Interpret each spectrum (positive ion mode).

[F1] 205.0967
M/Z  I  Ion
115.0554  0.332  C9H7+ (loss of C2H6N2O2)
116.0598  0.055
117.0584  0.246
118.0665  1.000  C8H8N+ (loss of C3H5NO2)
119.0694  0.082
130.0656  0.253  C9H8N+ indolylmethyl (quinolinium)
132.0808  0.220  C9H10N+ (loss of C2H3NO2)
140.0495  0.043
142.0652  0.275  C10H8N+ (loss of CH5NO2)
143.0733  0.507
144.0451  0.043
144.0807  0.458  C10H10N+ (loss of CH3NO2)
146.0604  0.861  C9H8NO+ (loss of C2H5NO)
147.0630  0.075
159.0919  0.133  C10H11N2+ tryptophan immonium
170.0586  0.215  C11H8NO+ (loss of H2O + NH3)
171.0622  0.053
188.0697  0.163  C11H10NO2+ (loss of NH3)
Call: [M+H]+ of Tryptophan (C11H12N2O2); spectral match. NC(Cc1c[nH]c2ccccc12)C(=O)O. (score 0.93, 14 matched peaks). RT = 166 s

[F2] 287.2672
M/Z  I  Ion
226.2157  1.000  C14H28NO+ (loss of C2H7NO)
227.2180  0.174
270.2416  0.121  C16H32NO2+ (loss of NH3)
Call: Likely formula C16H34N2O2 ([M+H]+, ion C16H35N2O2+). RT = 367 s.
Structure candidates for C16H34N2O2 [M+H]+, most likely first: N-[2-(2-hydroxyethylamino)ethyl]dodecanamide, CCCCCCCCCCCC(=O)NCCNCCO (0.47); N-(2-aminoethyl)-N-(2-hydroxyethyl)dodecanamide, CCCCCCCCCCCC(=O)N(CCN)CCO (0.05); not listed (0.48)

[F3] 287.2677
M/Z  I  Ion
226.2156  1.000  C14H28NO+ (loss of C2H7NO)
227.2165  0.154
270.2415  0.107  C16H32NO2+ (loss of NH3)
Call: Likely formula C16H34N2O2 ([M+H]+, ion C16H35N2O2+). RT = 370 s.
Structure candidates for C16H34N2O2 [M+H]+, most likely first: N-[2-(2-hydroxyethylamino)ethyl]dodecanamide, CCCCCCCCCCCC(=O)NCCNCCO (0.47); N-(2-aminoethyl)-N-(2-hydroxyethyl)dodecanamide, CCCCCCCCCCCC(=O)N(CCN)CCO (0.05); not listed (0.48)

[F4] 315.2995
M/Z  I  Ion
254.2467  1.000  C16H32NO+ (loss of C2H7NO)
255.2497  0.161
298.2716  0.108  C18H36NO2+ (loss of NH3)
299.2752  0.037
Call: Likely formula C18H38N2O2 ([M+H]+, ion C18H39N2O2+). RT = 414 s.
Structure candidates for C18H38N2O2 [M+H]+, most likely first: N-[2-(2-hydroxyethylamino)ethyl]tetradecanamide, CCCCCCCCCCCCCC(=O)NCCNCCO (0.30); N-(2-aminoethyl)-N-(2-hydroxyethyl)tetradecanamide, CCCCCCCCCCCCCC(=O)N(CCN)CCO (0.07); not listed (0.63)

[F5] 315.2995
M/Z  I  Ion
254.2461  1.000  C16H32NO+ (loss of C2H7NO)
255.2492  0.177
298.2721  0.138  C18H36NO2+ (loss of NH3)
299.2744  0.043
Call: Likely formula C18H38N2O2 ([M+H]+, ion C18H39N2O2+). RT = 416 s.
Structure candidates for C18H38N2O2 [M+H]+, most likely first: N-[2-(2-hydroxyethylamino)ethyl]tetradecanamide, CCCCCCCCCCCCCC(=O)NCCNCCO (0.30); N-(2-aminoethyl)-N-(2-hydroxyethyl)tetradecanamide, CCCCCCCCCCCCCC(=O)N(CCN)CCO (0.07); not listed (0.63)

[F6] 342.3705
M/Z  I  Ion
154.9329  0.038
184.2048  0.051  C12H26N+
186.2205  0.152  C12H28N+
187.2240  0.034
202.2168  0.047  C12H28NO+
342.3705  1.000  precursor
Call: Likely formula C22H48NO ([M]+, ion C22H48NO+). RT = 428 s.
Structure candidates for C22H48NO [M]+, most likely first: CCCCCCCCCC[N+](C)(C)CCCCCCCCCCO (in silico) (0.18); decyl-(2-hydroxydecyl)-dimethylazanium, CCCCCCCCCC[N+](C)(C)CC(O)CCCCCCCC (0.07); not listed (0.75)

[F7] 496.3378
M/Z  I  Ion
104.1073  0.162  C5H14NO+
125.0001  0.065  C2H6O4P+
164.9866  0.037
184.0731  1.000  C5H15NO4P+
185.0764  0.071
204.9995  0.103
206.9901  0.038
207.0184  0.038
313.2720  0.059  C19H37O3+
331.1691  0.050
375.2027  0.108
377.1996  0.063
478.3393  0.070
496.3388  0.165  precursor
Call: [M+H]+ of LPC 16:0, C24H50NO7P (rule-based lipid annotation). Branching and the place of the chain on the backbone are not determined. RT = 471 s

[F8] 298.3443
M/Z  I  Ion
156.1729  0.015  C10H22N+
158.1900  0.125  C10H24N+
159.1931  0.019
184.2049  0.020  C12H26N+
186.2204  0.133  C12H28N+
187.2245  0.016
298.3456  1.000  precursor
Call: The ion is C20H44N+. RT = 487 s

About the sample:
Study organism: Homo sapiens
MS platform: maXis
Material: child mattress dust
Health: asthma
Title: Mattress Dust
Tags: asthma
Accession: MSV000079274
